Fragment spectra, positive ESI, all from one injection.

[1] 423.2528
423.2532(999)(C27H35O4+ (precursor)) 221.1540(111)(C14H21O2+) 215.1067(94)(C14H15O2+) 197.1325(140)(C15H17+) 171.1168(121)(C13H15+) 169.1012(132)(C13H13+) 165.0910(153)(C10H13O2+) 159.1168(108)(C12H15+) 157.1012(178)(C12H13+) 151.0754(176)(C9H11O2+) 145.1012(198) 143.0857(122)(C11H11+) 133.1013(96) 121.1015(96)(C9H13+) 119.0858(133)(C9H11+) 107.0860(115)(C8H11+) 105.0703(156)(C8H9+) 93.0704(130)(C7H9+)
Interpretation: Composition C27H35O4+; not identified further. (p = 0.97). RT = 8.1 min

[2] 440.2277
423.2064(576) 405.1909(999)(C22H29O7+ loss of H2O + NH3) 391.1786(877) 391.1278(422) 387.1789(464) 373.1648(705)(C21H25O6+ loss of CH9NO2) 345.1701(917)(C20H25O5+ loss of C2H9NO3) 331.1537(449) 327.1596(546)(C20H23O4+) 313.1434(566)(C19H21O4+) 285.1488(540) 267.1377(446) 173.1327(525)(C13H17+) 171.1166(455)(C13H15+) 145.1016(407) 133.1014(412) 109.0654(417)(C7H9O+) 95.0860(413)(C7H11+)
Interpretation: Likely formula C22H30O8 ([M+NH4]+, ion C22H34NO8+). (p = 0.97). RT = 8.1 min

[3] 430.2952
430.2954(847)(C26H40NO4+ (precursor)) 133.1013(89) 126.0915(89)(C7H12NO+) 124.0759(106)(C7H10NO+) 121.1014(114)(C9H13+) 121.0650(121)(C8H9O+) 119.0858(129)(C9H11+) 112.0760(928)(C6H10NO+) 109.1015(105)(C8H13+) 109.0651(198)(C7H9O+) 107.0859(135)(C8H11+) 105.0703(94)(C8H9+) 96.0813(999)(C6H10N+) 95.0861(96)(C7H11+) 95.0497(179)(C6H7O+) 93.0704(149)(C7H9+) 81.0705(106)(C6H9+) 81.0341(141)(C5H5O+)
Interpretation: Composition C26H40NO4+; not identified further. (p = 1.00). RT = 8.2 min

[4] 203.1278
189.1122(612)(C9H17O4+ loss of CH2) 175.1118(35) 171.1018(70)(C9H15O3+ loss of CH4O) 161.0961(36) 157.0861(371)(C8H13O3+ loss of C2H6O) 147.1169(31) 143.1067(156)(C8H15O2+ loss of C2H4O2) 139.0754(392)(C8H11O2+ loss of C2H8O2) 129.0912(69)(C7H13O2+ loss of C3H6O2) 125.0963(50)(C8H13O+ loss of C2H6O3) 121.0651(51)(C8H9O+ loss of C2H10O3) 119.0858(41)(C9H11+ loss of CH8O4) 111.0808(776)(C7H11O+ loss of C3H8O3) 105.0703(33) 95.0861(61)(C7H11+) 93.0704(71)(C7H9+) 83.0862(999)(C6H11+) 79.0549(38)
Interpretation: Likely formula C10H18O4 ([M+H]+, ion C10H19O4+). Class: Fatty Acyls. (p = 0.99). RT = 8.2 min.
Ranked candidates for C10H18O4 [M+H]+: 8-ethoxy-8-oxooctanoic acid, CCOC(=O)CCCCCCC(=O)O: 18%; Dimethyl suberate, COC(=O)CCCCCCC(=O)OC: 13%; Sebacic acid, O=C(O)CCCCCCCCC(=O)O: 9%; COC(=O)CCCCCCCC(=O)O: 8%; not listed: 52%

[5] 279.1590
279.1598(466)(C16H23O4+ (precursor)) 264.2321(202) 261.1485(999)(C16H21O3+ loss of H2O) 247.1331(741)(C15H19O3+ loss of CH4O) 233.1535(256)(C15H21O2+ loss of CH2O2) 229.1226(475)(C15H17O2+ loss of CH6O2) 219.1379(596)(C14H19O2+ loss of C2H4O2) 205.1225(632)(C13H17O2+ loss of C3H6O2) 201.1275(584)(C14H17O+ loss of C2H6O3) 187.1120(398)(C13H15O+ loss of C3H8O3) 173.1325(306)(C13H17+) 173.0962(236)(C12H13O+) 159.1169(389)(C12H15+) 159.0807(207)(C11H11O+) 145.1013(236) 135.0806(327)(C9H11O+) 121.1014(209)(C9H13+) 105.0704(194)(C8H9+)
Interpretation: Composition C16H23O4+; not identified further. (p = 1.00). RT = 8.2 min

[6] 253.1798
235.1690(445) 221.1171(686) 193.1223(653)(C12H17O2+ loss of C3H8O) 179.1064(504)(C11H15O2+ loss of C4H10O) 175.1481(926)(C13H19+ loss of C2H6O3) 175.1120(664)(C12H15O+ loss of C3H10O2) 161.0961(641) 147.1167(500)(C11H15+) 137.0597(428)(C8H9O2+) 135.1169(999)(C10H15+) 133.1013(885) 121.1014(523)(C9H13+) 119.0858(603)(C9H11+) 111.1171(397)(C8H15+) 107.0859(754)(C8H11+) 105.0703(420)(C8H9+) 95.0860(650)(C7H11+) 93.0704(516)(C7H9+)
Interpretation: Likely formula C15H24O3 ([M+H]+, ion C15H25O3+). (p = 0.92). RT = 8.2 min

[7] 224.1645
224.1645(999)(C13H22NO2+ (precursor)) 206.1540(726)(C13H20NO+ loss of H2O) 180.1384(16) 178.1225(48)(C11H16NO+ loss of C2H6O) 164.1069(255)(C10H14NO+ loss of C3H8O) 163.0991(38) 152.1071(44)(C9H14NO+ loss of C4H8O) 150.0912(28) 148.0754(19) 138.0913(78)(C8H12NO+ loss of C5H10O) 136.0756(29) 110.0604(33)(C6H8NO+)
Interpretation: Likely formula C13H21NO2 ([M+H]+, ion C13H22NO2+). (p = 0.85). RT = 8.2 min

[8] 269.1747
269.1751(51)(C15H25O4+ (precursor)) 251.1640(420)(C15H23O3+ loss of H2O) 209.1536(999)(C13H21O2+ loss of C2H4O2) 191.1430(126)(C13H19O+ loss of C2H6O3) 177.0909(21) 173.1325(44)(C13H17+ loss of C2H8O4) 165.1274(142)(C11H17O+) 163.1482(39) 149.1325(53)(C11H17+) 149.0961(26) 147.1168(31) 135.1169(21) 125.0962(21) 121.1014(36) 109.0651(20) 107.0859(50)(C8H11+) 95.0860(23) 93.0703(22)
Interpretation: Composition C15H25O4+; not identified further. (p = 1.00). RT = 8.2 min

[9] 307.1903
307.1901(416)(C18H27O4+ (precursor)) 289.1802(337)(C18H25O3+ loss of H2O) 275.1286(226) 271.1697(188)(C18H23O2+ loss of 2 H2O) 247.1328(353)(C15H19O3+ loss of C3H8O) 229.1224(230)(C15H17O2+ loss of C3H10O2) 215.1066(185) 187.1117(253)(C13H15O+) 173.0963(230)(C12H13O+) 159.1169(231)(C12H15+) 155.1067(999)(C9H15O2+) 151.0754(183)(C9H11O2+) 145.1012(211) 121.1013(211)(C9H13+) 119.0859(190)(C9H11+) 113.0965(542)(C7H13O+) 97.0653(327)(C6H9O+) 95.0860(240)(C7H11+)
Interpretation: Composition C18H27O4+; not identified further. (p = 1.00). RT = 8.2 min

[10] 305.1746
305.1743(999)(C18H25O4+ (precursor)) 287.1638(199) 259.1692(91)(C17H23O2+ loss of CH2O2) 245.1535(98)(C16H21O2+ loss of C2H4O2) 245.1173(120)(C15H17O3+ loss of C3H8O) 227.1423(83) 227.1065(120)(C15H15O2+ loss of C3H10O2) 203.1067(262)(C13H15O2+) 201.0909(87)(C13H13O2+) 199.1118(80)(C14H15O+) 171.1169(88)(C13H15+) 161.0961(79)(C11H13O+) 159.1168(77)(C12H15+) 157.1012(96)(C12H13+) 151.0753(75)(C9H11O2+) 119.0857(74)(C9H11+) 109.1016(98)(C8H13+) 107.0861(73)(C8H11+)
Interpretation: Composition C18H25O4+; not identified further. (p = 1.00). RT = 8.2 min

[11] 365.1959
365.1992(755)(C20H29O6+ (precursor)) 347.1857(866)(C20H27O5+ loss of H2O) 287.1645(803)(C18H23O3+ loss of C2H6O3) 245.1168(858) 213.1274(865)(C15H17O+) 185.0961(745)(C13H13O+) 171.1168(887)(C13H15+) 159.1171(769)(C12H15+) 157.1014(851)(C12H13+) 145.1011(905) 133.1014(999) 131.0857(768)(C10H11+) 121.1015(818)(C9H13+) 119.0858(966)(C9H11+) 107.0859(752)(C8H11+) 105.0704(749)(C8H9+) 93.0705(853)(C7H9+) 81.0706(808)(C6H9+)
Interpretation: Likely formula C20H28O6 ([M+H]+, ion C20H29O6+). (p = 0.85). RT = 8.3 min

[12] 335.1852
335.1847(999)(C19H27O5+ (precursor)) 317.1750(508)(C19H25O4+ loss of H2O) 316.7286(295) 316.2270(347) 303.1596(303)(C18H23O4+ loss of CH4O) 275.1284(301)(C16H19O4+ loss of C3H8O) 257.1537(350)(C17H21O2+ loss of C2H6O3) 257.1169(309) 229.1223(331)(C15H17O2+) 215.1066(353)(C14H15O2+) 207.1378(333)(C13H19O2+) 189.1273(304)(C13H17O+) 187.1118(359)(C13H15O+) 173.0962(322)(C12H13O+) 171.1168(316)(C13H15+) 151.0754(468)(C9H11O2+) 121.0650(419)(C8H9O+) 93.0704(329)(C7H9+)
Interpretation: Composition C19H27O5+; not identified further. (p = 1.00). RT = 8.3 min

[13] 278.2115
278.2115(741)(C17H28NO2+ (precursor)) 260.2009(999)(C17H26NO+ loss of H2O) 250.1802(26) 246.1120(27) 219.1744(171)(C15H23O+ loss of C2H5NO) 218.1904(646)(C15H24N+ loss of C2H4O2) 201.1639(72)(C15H21+ loss of C2H7NO2) 169.0862(25) 159.1167(25) 151.1119(36) 145.1014(33) 135.1170(36) 133.1009(31) 121.1014(28) 119.0854(36) 109.1016(24) 107.0859(39) 95.0861(34)
Interpretation: Composition C17H28NO2+; not identified further. (p = 1.00). RT = 8.3 min

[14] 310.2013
310.2028(364)(C17H28NO4+ (precursor)) 293.1751(588)(C17H25O4+ loss of NH3) 293.1393(301) 292.1909(999)(C17H26NO3+ loss of H2O) 278.1760(331)(C16H24NO3+ loss of CH4O) 278.1450(199) 275.1642(352)(C17H23O3+ loss of H2O + NH3) 275.1285(178) 261.1125(220) 247.1694(241)(C16H23O2+ loss of CH5NO2) 247.1331(203)(C15H19O3+ loss of C2H9NO) 233.1165(260) 187.1114(170) 155.1068(935)(C9H15O2+) 145.1014(167) 113.0964(299)(C7H13O+) 97.0651(206)(C6H9O+) 95.0861(251)(C7H11+)
Interpretation: Composition C17H28NO4+; not identified further. (p = 1.00). RT = 8.3 min

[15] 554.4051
554.4055(999)(C31H56NO7+ (precursor)) 536.3947(243)(C31H54NO6+ loss of H2O) 518.3842(191)(C31H52NO5+ loss of 2 H2O) 500.3731(74) 480.3688(70)(C28H50NO5+ loss of C3H6O2) 462.3579(100)(C28H48NO4+ loss of C3H8O3) 444.3477(112)(C28H46NO3+) 312.2169(162)(C17H30NO4+) 294.2065(68)(C17H28NO3+) 238.1801(147)(C14H24NO2+) 156.1020(188)(C8H14NO2+) 147.1168(49)(C11H15+) 138.0913(53)(C8H12NO+) 133.1013(44) 119.0857(43)(C9H11+) 110.0968(57)(C7H12N+) 102.0554(46)(C4H8NO2+) 95.0860(125)(C7H11+)
Interpretation: Likely formula C31H55NO7 ([M+H]+, ion C31H56NO7+). (p = 0.89). RT = 8.3 min

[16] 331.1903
331.1899(999)(C20H27O4+ (precursor)) 313.1791(190) 263.1277(340)(C15H19O4+ loss of C5H8) 245.1171(146)(C15H17O3+ loss of C5H10O) 231.1016(309)(C14H15O3+) 217.1224(131)(C14H17O2+) 213.0912(174)(C14H13O2+) 203.1067(731)(C13H15O2+) 189.0909(154)(C12H13O2+) 187.1117(234)(C13H15O+) 185.0962(386)(C13H13O+) 177.0913(137)(C11H13O2+) 169.1013(277)(C13H13+) 161.0962(182)(C11H13O+) 157.1012(185)(C12H13+) 149.0963(179)(C10H13O+) 143.0856(210)(C11H11+) 135.0805(146)(C9H11O+)
Interpretation: Composition C20H27O4+; not identified further. (p = 1.00). RT = 8.4 min

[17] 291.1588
291.1599(874)(C17H23O4+ (precursor)) 273.1853(489) 273.1492(423)(C17H21O3+ loss of H2O) 245.1537(448)(C16H21O2+ loss of CH2O2) 231.1379(999)(C15H19O2+ loss of C2H4O2) 231.1021(454)(C14H15O3+ loss of C3H8O) 217.1219(435) 217.0866(397)(C13H13O3+ loss of C4H10O) 213.1275(386)(C15H17O+ loss of C2H6O3) 171.1169(414)(C13H15+) 157.1012(387)(C12H13+) 153.0911(412)(C9H13O2+) 151.0753(478)(C9H11O2+) 145.1011(430) 139.0754(473)(C8H11O2+) 135.0805(394)(C9H11O+) 119.0859(389)(C9H11+) 109.0288(830)(C6H5O2+)
Interpretation: Composition C17H23O4+; not identified further. (p = 1.00). RT = 8.4 min.
Ranked candidates for C17H22O4 [M+H]+: COC(=O)C1(C)CCCC2(C)c3cc(=O)occ3CCC12: 13%; not listed: 87%

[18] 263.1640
263.1647(999)(C16H23O3+ (precursor)) 245.1537(230)(C16H21O2+ loss of H2O) 217.1225(89) 207.1015(106)(C12H15O3+ loss of C4H8) 203.1431(138)(C14H19O+ loss of C2H4O2) 203.1066(169) 189.0911(167)(C12H13O2+ loss of C4H10O) 179.1068(148)(C11H15O2+ loss of C5H8O) 161.0962(218)(C11H13O+) 159.1168(110)(C12H15+) 157.1012(107)(C12H13+) 149.0963(105)(C10H13O+) 147.0804(130)(C10H11O+) 143.0856(89)(C11H11+) 135.0806(107)(C9H11O+) 133.1012(157) 119.0858(170)(C9H11+) 105.0702(97)(C8H9+)
Interpretation: Level 3: related to the [M+H-H2O]+ ion of artemisinin, CC1CCC2C(C)C(=O)OC3OC4(C)CCC1C32OO4, with +CH2 -O (-1.9793 Da). (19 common, 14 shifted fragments) Ion formula C16H23O3+. The link is tentative. RT = 8.4 min

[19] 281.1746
281.1763(514)(C16H25O4+ (precursor)) 266.1302(505) 263.1652(577)(C16H23O3+ loss of H2O) 239.1063(150) 225.1124(380)(C12H17O4+ loss of C4H8) 221.1178(139)(C13H17O3+ loss of C3H8O) 207.1375(159) 207.1011(119) 193.0860(458)(C11H13O3+ loss of C5H12O) 189.1275(593)(C13H17O+ loss of C3H8O3) 185.1327(122)(C14H17+ loss of C2H8O4) 161.0961(131)(C11H13O+) 151.0755(999)(C9H11O2+) 133.1012(168) 129.0549(126)(C6H9O3+) 123.0807(138)(C8H11O+) 119.0857(143)(C9H11+) 105.0703(132)(C8H9+)
Interpretation: Likely formula C16H24O4 ([M+H]+, ion C16H25O4+). (p = 0.89). RT = 8.4 min

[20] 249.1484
249.1483(688)(C15H21O3+ (precursor)) 231.1377(242) 217.1224(403)(C14H17O2+ loss of CH4O) 203.1432(147)(C14H19O+ loss of CH2O2) 189.1275(999)(C13H17O+ loss of C2H4O2) 189.0915(261)(C12H13O2+ loss of C3H8O) 175.0753(150)(C11H11O2+ loss of C4H10O) 171.1169(123)(C13H15+ loss of C2H6O3) 165.0911(130)(C10H13O2+ loss of C5H8O) 161.1325(130)(C12H17+ loss of C3H4O3) 161.0960(255)(C11H13O+ loss of C4H8O2) 147.1169(240)(C11H15+) 147.0806(177)(C10H11O+) 145.1012(154) 133.1014(156) 119.0858(272)(C9H11+) 107.0860(122)(C8H11+) 105.0704(159)(C8H9+)
Interpretation: Composition C15H21O3+; not identified further. (p = 1.00). RT = 8.4 min

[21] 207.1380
207.1380(999)(C13H19O2+ (precursor)) 189.1273(52)(C13H17O+ loss of H2O) 189.0909(44) 165.1275(36)(C11H17O+ loss of C2H2O) 161.0962(27)(C11H13O+ loss of C2H6O) 149.0962(54)(C10H13O+ loss of C3H6O) 147.1168(44)(C11H15+ loss of C2H4O2) 147.0805(50)(C10H11O+ loss of C3H8O) 133.1012(32) 123.1170(146)(C9H15+ loss of C4H4O2) 121.1014(33)(C9H13+ loss of C4H6O2) 119.0857(42)(C9H11+ loss of C4H8O2) 109.1015(99)(C8H13+ loss of C5H6O2) 107.0859(23)(C8H11+) 105.0704(27)(C8H9+) 93.0704(27)(C7H9+) 85.0290(188)(C4H5O2+) 81.0705(46)(C6H9+)
Interpretation: Composition C13H19O2+; not identified further. (p = 0.99). RT = 8.4 min

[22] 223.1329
223.1325(84)(C13H19O3+ (precursor)) 191.1067(999)(C12H15O2+ loss of CH4O) 163.1118(861)(C11H15O+ loss of C2H4O2) 149.0962(38) 145.1013(197) 135.1170(590)(C10H15+ loss of C3H4O3) 135.0808(39) 121.1014(156)(C9H13+) 121.0651(37) 119.0858(40)(C9H11+) 107.0860(113)(C8H11+) 105.0702(31) 93.0704(58)(C7H9+) 91.0547(28)
Interpretation: Composition C13H19O3+; not identified further. (p = 1.00). RT = 8.4 min

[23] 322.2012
322.2023(114)(C18H28NO4+ (precursor)) 305.1746(260) 287.1644(999)(C18H23O3+ loss of H2O + NH3) 269.1543(52)(C18H21O2+ loss of 2 H2O + NH3) 259.1691(34) 241.1587(65)(C17H21O+ loss of CH7NO3) 230.1175(40) 227.1428(76) 189.1276(42)(C13H17O+) 187.1120(77)(C13H15O+) 173.0961(47)(C12H13O+) 162.0551(42)(C9H8NO2+) 159.1169(32) 119.0858(106)(C9H11+) 107.0860(38) 105.0703(48)(C8H9+) 95.0860(32) 83.0498(61)(C5H7O+)
Interpretation: Likely formula C18H24O4 ([M+NH4]+, ion C18H28NO4+). (p = 0.97). RT = 8.5 min.
Ranked candidates for C18H24O4 [M+NH4]+: CC1=CC(=O)C(C)(CCC(=O)O)C2C3CC4CC12CC4(C)O3: 14%; CC(C=CC1(O)C(C)=C(C2CC2)C(=O)CC1(C)C)=CC(=O)O: 13%; C=CCC1=C(C)C(O)(C=CC(C)=CC(=O)O)C(C)(C)CC1=O: 6%; CC12CCC34CC3(CC(=O)O)C(=O)CCC4C1(C)CCC2=O: 6%; not listed: 61%

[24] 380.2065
363.1802(999)(C20H27O6+ loss of NH3) 345.1699(938)(C20H25O5+ loss of H2O + NH3) 331.1544(580)(C19H23O5+ loss of CH7NO) 327.1585(324) 317.1750(667)(C19H25O4+ loss of CH5NO2) 313.1447(536)(C19H21O4+ loss of CH9NO2) 303.1596(573)(C18H23O4+ loss of C2H7NO2) 299.1642(447)(C19H23O3+ loss of CH7NO3) 285.1491(766)(C18H21O3+ loss of C2H9NO3) 267.1379(390)(C18H19O2+) 257.1536(397)(C17H21O2+) 243.1382(475)(C16H19O2+) 241.1585(586)(C17H21O+) 239.1429(310)(C17H19O+) 208.1336(797)(C12H18NO2+) 203.1069(510)(C13H15O2+) 161.0962(348)(C11H13O+) 107.0861(315)(C8H11+)
Interpretation: Composition C20H30NO6+; not identified further. (p = 1.00). RT = 8.5 min

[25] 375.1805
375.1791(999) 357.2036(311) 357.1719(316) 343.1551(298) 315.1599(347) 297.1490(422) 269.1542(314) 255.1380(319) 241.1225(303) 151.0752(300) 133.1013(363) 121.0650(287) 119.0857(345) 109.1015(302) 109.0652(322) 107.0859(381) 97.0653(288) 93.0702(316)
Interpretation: No confident match or formula. RT = 8.5 min

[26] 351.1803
351.1777(28)(C19H27O6+ (precursor)) 333.1685(22) 273.1477(25) 231.1383(21) 163.0754(27) 155.1067(999)(C9H15O2+) 137.0962(42)(C9H13O+) 135.0806(23) 121.1015(22) 121.0650(63)(C8H9O+) 119.0858(22) 113.0964(527)(C7H13O+) 107.0859(22) 97.0653(259)(C6H9O+) 95.0861(145)(C7H11+) 93.0704(24)
Interpretation: Composition C19H27O6+; not identified further. (p = 0.99). RT = 8.5 min

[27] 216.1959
216.1961(721)(C12H26NO2+ (precursor)) 199.1695(999)(C12H23O2+ loss of NH3) 198.2220(111) 198.1854(210)(C12H24NO+ loss of H2O) 174.0914(75) 163.1481(352)(C12H19+ loss of 2 H2O + NH3) 155.1435(196)(C10H19O+ loss of C2H7NO) 152.0787(66) 142.1594(270)(C9H20N+ loss of C3H6O2) 137.1329(83)(C10H17+ loss of C2H9NO2) 124.0844(72) 123.1172(128)(C9H15+ loss of C3H11NO2) 121.1016(132)(C9H13+ loss of C3H13NO2) 107.0861(140)(C8H11+) 95.0861(424)(C7H11+) 93.0704(128)(C7H9+) 85.1018(246)(C6H13+) 81.0706(443)(C6H9+)
Interpretation: Composition C12H26NO2+; not identified further. (p = 1.00). RT = 8.5 min

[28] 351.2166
273.1479(28) 163.0756(23) 155.1067(999)(C9H15O2+) 137.0963(41)(C9H13O+) 135.0805(23) 121.0651(61)(C8H9O+) 113.0965(503)(C7H13O+) 97.0653(254)(C6H9O+) 95.0861(134)(C7H11+)
Interpretation: Composition C20H31O5+; not identified further. (p = 0.99). RT = 8.5 min

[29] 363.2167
363.2169(482)(C21H31O5+ (precursor)) 345.1696(158) 331.1907(173)(C20H27O4+ loss of CH4O) 313.1800(94)(C20H25O3+ loss of CH6O2) 303.1596(109)(C18H23O4+ loss of C3H8O) 285.1488(159)(C18H21O3+ loss of C3H10O2) 275.1278(150)(C16H19O4+ loss of C5H12O) 257.1536(100)(C17H21O2+) 229.1227(111)(C15H17O2+) 157.1011(99)(C12H13+) 149.0964(104)(C10H13O+) 143.0704(999)(C7H11O3+) 135.0804(100)(C9H11O+) 119.0858(93)(C9H11+) 115.0757(676)(C6H11O2+) 107.0860(100)(C8H11+) 93.0704(95)(C7H9+) 81.0704(106)(C6H9+)
Interpretation: Composition C21H31O5+; not identified further. (p = 1.00). RT = 8.5 min

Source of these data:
Source given for the study: environmental samples
Mass spectrometer: Q Exactive
Preparation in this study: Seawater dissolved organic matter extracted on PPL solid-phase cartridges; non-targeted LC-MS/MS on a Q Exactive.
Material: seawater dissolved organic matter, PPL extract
Extract: PPL solid-phase extraction
Setting: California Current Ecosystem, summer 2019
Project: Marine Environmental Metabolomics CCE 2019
